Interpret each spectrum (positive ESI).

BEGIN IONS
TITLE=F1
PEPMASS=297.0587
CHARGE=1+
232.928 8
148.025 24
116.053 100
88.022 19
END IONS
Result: [M+H]+ of Disulfiram (C10H20N2S4); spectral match. CCN(CC)C(=S)SSC(=S)N(CC)CC Isomers are not excluded. RT = 29.4 min

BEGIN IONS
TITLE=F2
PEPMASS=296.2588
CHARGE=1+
296.259 46 C18H34NO2+ precursor
279.232 100 C18H31O2+
278.247 12 C18H32NO+
261.221 36
153.127 26 C10H17O+
135.117 21 C10H15+
121.101 27 C9H13+
116.053 28
109.102 29 C8H13+
101.060 29 C5H9O2+
95.086 44 C7H11+
87.045 51 C4H7O2+
83.086 20 C6H11+
81.071 37 C6H9+
80.948 12
67.055 18 C5H7+
59.050 26 C3H7O+
57.071 12 C4H9+
END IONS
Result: Composition C18H34NO2+; not identified further. Estimated probability 1.00. RT = 28.9 min

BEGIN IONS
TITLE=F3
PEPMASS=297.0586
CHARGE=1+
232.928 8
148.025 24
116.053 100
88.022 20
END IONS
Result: Putatively Disulfiram (C10H20N2S4, [M+H]+): C(=S)(SSC(=S)N(CC)CC)N(CC)CC Stereochemistry is not determined. RT = 30.2 min

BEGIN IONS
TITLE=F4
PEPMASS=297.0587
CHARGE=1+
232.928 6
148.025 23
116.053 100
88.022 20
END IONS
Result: Putatively Disulfiram (C10H20N2S4, [M+H]+): CCN(CC)C(=S)SSC(=S)N(CC)CC. RT = 29.1 min

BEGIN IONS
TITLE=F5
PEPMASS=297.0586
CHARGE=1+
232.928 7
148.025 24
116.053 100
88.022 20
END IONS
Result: Putatively Disulfiram (C10H20N2S4, [M+H]+): CCN(CC)C(=S)SSC(=S)N(CC)CC. RT = 29.3 min

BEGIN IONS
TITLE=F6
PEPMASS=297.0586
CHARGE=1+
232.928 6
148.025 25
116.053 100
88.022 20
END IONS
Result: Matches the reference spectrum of Disulfiram. Formula C10H20N2S4, ion [M+H]+, structure N(CC)(CC)C(=S)SSC(=S)N(CC)CC. Regioisomers cannot be ruled out by MS2. Belongs to Organic nitrogen compounds > Organonitrogen compounds. RT = 29.0 min

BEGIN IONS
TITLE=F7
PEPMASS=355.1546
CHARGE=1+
355.154 57 C21H23O5+ precursor
340.128 14
323.128 56 C20H19O4+
314.115 100 C18H18O5+•
299.093 14
295.133 18 C19H19O3+
291.102 13 C19H15O3+
282.088 16 C17H14O4+•
267.065 10 C16H11O4+
233.117 50 C14H17O3+
218.093 10
201.091 26 C13H13O2+
193.086 15 C11H13O3+
181.086 16 C10H13O3+
167.070 16 C9H11O3+
149.060 49 C9H9O2+
135.044 39 C8H7O2+
60.056 10
END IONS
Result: Composition C21H23O5+; not identified further. Estimated probability 1.00. RT = 29.1 min

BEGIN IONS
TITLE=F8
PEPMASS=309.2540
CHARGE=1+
309.254 46 C18H33N2O2+ precursor
292.227 100 C18H30NO2+
291.215 5
264.232 48 C17H30NO+
59.050 5 C3H7O+
END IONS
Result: C18H33N2O2+; most likely C18H32N2O2 as [M+H]+. No structure assigned. Estimated probability 0.73. RT = 29.2 min

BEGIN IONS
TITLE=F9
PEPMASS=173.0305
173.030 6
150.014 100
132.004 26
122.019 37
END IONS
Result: No annotation. RT = 29.0 min

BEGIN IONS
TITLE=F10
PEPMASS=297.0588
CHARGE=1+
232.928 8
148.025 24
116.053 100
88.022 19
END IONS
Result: Disulfiram, C10H20N2S4, [M+H]+, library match (level 2). SMILES CCN(CC)C(=S)SSC(=S)N(CC)CC. RT = 29.6 min

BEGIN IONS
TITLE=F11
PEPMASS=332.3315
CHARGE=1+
332.331 100 C23H42N+ precursor
240.268 13 C16H34N+
149.060 3
91.055 17 C7H7+
58.066 5 C3H8N+
END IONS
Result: Benzyl-dimethyl-tetradecylammonium, CCCCCCCCCCCCCC[N+](C)(C)Cc1ccccc1 or a close isomer (C23H42N, [M]+). Estimated probability 0.95. RT = 29.8 min.
Possible structures for C23H42N [M]+ (probability): Benzyl-dimethyl-tetradecylammonium, CCCCCCCCCCCCCC[N+](C)(C)Cc1ccccc1 (0.95); other (0.05)

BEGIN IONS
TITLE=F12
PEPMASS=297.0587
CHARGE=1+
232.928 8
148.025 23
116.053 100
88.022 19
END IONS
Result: Level 2: Disulfiram | C10H20N2S4 | [M+H]+ | C(C)N(CC)C(=S)SSC(=S)N(CC)CC. Belongs to Organic nitrogen compounds / Organonitrogen compounds. RT = 29.5 min

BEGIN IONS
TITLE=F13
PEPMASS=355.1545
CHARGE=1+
355.154 32 C21H23O5+ precursor
323.129 10 C20H19O4+
314.115 100 C18H18O5+•
308.900 15
299.091 13 C17H15O5+
267.929 9
233.117 30 C14H17O3+
218.095 12 C13H14O3+•
201.091 23 C13H13O2+
193.086 23 C11H13O3+
181.086 18 C10H13O3+
179.070 6 C10H11O3+
173.060 6 C11H9O2+
167.070 26 C9H11O3+
165.091 6 C10H13O2+
149.060 48 C9H9O2+
135.044 38 C8H7O2+
60.056 11
END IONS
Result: Composition C21H23O5+; not identified further. Estimated probability 1.00. RT = 29.2 min

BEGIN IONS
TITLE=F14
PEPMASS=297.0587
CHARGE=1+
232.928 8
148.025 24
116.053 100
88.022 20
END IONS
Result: [M+H]+, C10H20N2S4, C(=S)(SSC(=S)N(CC)CC)N(CC)CC, Disulfiram [level 2]. RT = 29.9 min

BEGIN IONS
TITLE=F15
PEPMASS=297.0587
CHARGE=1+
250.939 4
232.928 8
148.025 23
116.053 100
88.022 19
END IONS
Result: [M+H]+, C10H20N2S4, CCN(CC)C(=S)SSC(=S)N(CC)CC, Disulfiram [level 2]. Belongs to Organonitrogen compounds. RT = 30.1 min

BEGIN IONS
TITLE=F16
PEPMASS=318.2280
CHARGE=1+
301.202 14 C16H29O5+
241.180 28 C14H25O3+
189.076 53 C8H13O5+
143.070 100 C7H11O3+
129.055 84 C6H9O3+
83.050 11 C5H7O+
71.086 13 C5H11+
57.071 6 C4H9+
END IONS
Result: C16H32NO5+; most likely C16H28O5 as [M+NH4]+. No structure assigned. Estimated probability 0.97. RT = 29.8 min

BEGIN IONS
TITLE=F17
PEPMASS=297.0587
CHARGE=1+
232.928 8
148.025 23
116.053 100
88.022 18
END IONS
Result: [M+H]+, C10H20N2S4, CCN(CC)C(=S)SSC(=S)N(CC)CC, Disulfiram [level 2]. Belongs to Organonitrogen compounds. RT = 29.8 min

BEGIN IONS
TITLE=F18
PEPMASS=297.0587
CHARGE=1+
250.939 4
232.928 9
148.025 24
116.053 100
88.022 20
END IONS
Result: C10H20N2S4, seen as [M+H]+. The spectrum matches Disulfiram, CCN(CC)C(=S)SSC(=S)N(CC)CC (MSI level 2). Compound class: Organic nitrogen compounds > Organonitrogen compounds. RT = 30.0 min

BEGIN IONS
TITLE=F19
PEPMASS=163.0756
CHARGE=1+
163.076 39 C10H11O2+ precursor
139.982 42
116.966 7
105.034 100 C7H5O+
89.060 9
80.946 5
57.071 7
END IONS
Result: Composition C10H11O2+; not identified further. Estimated probability 0.98. RT = 30.0 min.
Possible structures for C10H10O2 [M+H]+ (probability): Allyl benzoate, C=CCOC(=O)c1ccccc1 (0.30); Benzoylacetone, CC(=O)CC(=O)c1ccccc1 (0.04); other (0.66)

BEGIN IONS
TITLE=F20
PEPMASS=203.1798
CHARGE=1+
203.180 100 C15H23+ precursor
175.148 5 C13H19+
161.132 11 C12H17+
161.097 1
147.117 34 C11H15+
133.955 2
133.101 35 C10H13+
121.102 26 C9H13+
119.086 14 C9H11+
109.102 16 C8H13+
107.086 23 C8H11+
105.070 14 C8H9+
95.086 24 C7H11+
93.070 3 C7H9+
91.055 2 C7H7+
81.070 16 C6H9+
79.055 2 C6H7+
69.070 2 C5H9+
END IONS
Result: Composition C15H23+; not identified further. Estimated probability 1.00. RT = 29.3 min

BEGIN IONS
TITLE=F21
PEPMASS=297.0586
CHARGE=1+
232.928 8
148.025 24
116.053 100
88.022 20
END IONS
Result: [M+H]+ of Disulfiram (C10H20N2S4); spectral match. CCN(CC)C(=S)SSC(=S)N(CC)CC. RT = 29.7 min

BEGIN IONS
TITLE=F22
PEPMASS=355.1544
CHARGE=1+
355.154 44 C21H23O5+ precursor
323.128 13 C20H19O4+
314.115 100 C18H18O5+•
299.163 19
255.136 29
233.118 28 C14H17O3+
218.094 12 C13H14O3+•
201.092 23 C13H13O2+
199.073 61
193.086 18 C11H13O3+
181.086 18 C10H13O3+
167.070 26 C9H11O3+
165.055 20 C9H9O3+
149.060 44 C9H9O2+
135.044 38 C8H7O2+
101.097 26 C6H13O+
60.056 18
57.071 17 C4H9+
END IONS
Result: Composition C21H23O5+; not identified further. Estimated probability 1.00. RT = 29.0 min

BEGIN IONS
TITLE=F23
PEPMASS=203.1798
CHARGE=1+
203.180 85 C15H23+ precursor
175.148 29 C13H19+
161.133 12 C12H17+
147.117 32 C11H15+
133.101 44 C10H13+
123.117 5 C9H15+
121.101 9 C9H13+
119.086 25 C9H11+
109.101 17 C8H13+
107.086 14 C8H11+
105.070 17 C8H9+
95.086 38 C7H11+
81.071 100 C6H9+
END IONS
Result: Composition C15H23+; not identified further. Estimated probability 1.00. RT = 28.9 min

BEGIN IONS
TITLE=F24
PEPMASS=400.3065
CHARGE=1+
383.280 44 C22H39O5+
358.980 39
283.264 11 C18H35O2+
271.154 100 C14H23O5+
229.973 6
209.118 4 C12H17O3+
165.091 30 C10H13O2+
133.086 20
121.065 30 C8H9O+
116.053 30
89.060 33
88.022 11
80.948 7
60.056 14
57.071 24 C4H9+
END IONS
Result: Composition C22H42NO5+; not identified further. Estimated probability 1.00. RT = 29.5 min

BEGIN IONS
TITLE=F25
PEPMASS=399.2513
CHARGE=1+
399.252 58 C18H40O7P+ precursor
358.150 5
299.162 88 C12H28O6P+
296.295 5
199.073 100 C6H16O5P+
143.011 6 C2H8O5P+
101.097 46 C6H13O+
83.086 26 C6H11+
80.948 7
57.071 35 C4H9+
55.055 17 C4H7+
END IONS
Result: [M+H]+, C18H39O7P, CCCCOCCOP(=O)(OCCOCCCC)OCCOCCCC, Tri(butoxyethyl)phosphate [level 2] A positional isomer or stereoisomer could give the same spectrum. (Organic acids and derivatives / Organic phosphoric acids and derivatives). RT = 30.1 min

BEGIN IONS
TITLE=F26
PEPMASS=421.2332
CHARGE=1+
421.233 100 C18H39NaO7P+ precursor
321.144 18 C12H27NaO6P+
221.055 7 C6H15NaO5P+
203.044 5 C6H13NaO4P+
146.982 18 C2H5NaO4P+
END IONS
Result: C18H39NaO7P+; most likely C18H39O7P as [M+Na]+. No structure assigned. Estimated probability 1.00. RT = 29.7 min.
Possible structures for C18H39O7P [M+Na]+ (probability): Tri(butoxyethyl)phosphate, CCCCOCCOP(=O)(OCCOCCCC)OCCOCCCC (0.17); other (0.83)

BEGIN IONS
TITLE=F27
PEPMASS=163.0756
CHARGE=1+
163.076 36 C10H11O2+ precursor
139.982 60
116.967 14
105.034 100 C7H5O+
89.060 11
57.071 7
END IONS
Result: Composition C10H11O2+; not identified further. Estimated probability 0.98. RT = 29.7 min.
Possible structures for C10H10O2 [M+H]+ (probability): Allyl benzoate, C=CCOC(=O)c1ccccc1 (0.30); Benzoylacetone, CC(=O)CC(=O)c1ccccc1 (0.04); other (0.66)

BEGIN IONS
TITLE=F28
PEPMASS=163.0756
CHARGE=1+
163.076 44 C10H11O2+ precursor
139.982 63
116.966 14
105.034 100 C7H5O+
89.060 12
80.946 9
57.071 10
END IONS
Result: Composition C10H11O2+; not identified further. Estimated probability 0.98. RT = 30.1 min.
Possible structures for C10H10O2 [M+H]+ (probability): Allyl benzoate, C=CCOC(=O)c1ccccc1 (0.30); Benzoylacetone, CC(=O)CC(=O)c1ccccc1 (0.04); other (0.66)

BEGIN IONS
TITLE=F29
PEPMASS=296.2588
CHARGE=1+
296.260 100 C18H34NO2+ precursor
279.232 73 C18H31O2+
261.221 58 C18H29O+
243.210 36
233.226 88 C17H29+
167.143 24 C11H19O+
149.132 23 C11H17+
135.117 54 C10H15+
121.102 58 C9H13+
109.102 34 C8H13+
107.086 32 C8H11+
101.060 23 C5H9O2+
97.102 21 C7H13+
95.086 58 C7H11+
87.045 28 C4H7O2+
83.086 29 C6H11+
81.070 46 C6H9+
69.071 31 C5H9+
END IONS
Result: Composition C18H34NO2+; not identified further. Estimated probability 1.00. RT = 29.3 min

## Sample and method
Source: Piper nigrum
Mass spectrometer: Q Exactive
Study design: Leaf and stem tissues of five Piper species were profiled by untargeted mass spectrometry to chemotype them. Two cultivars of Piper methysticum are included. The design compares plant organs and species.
Material: leaf
Title: Chemotyping of leaf and stem of 5 species of the genus Piper
Keywords: piper
Repository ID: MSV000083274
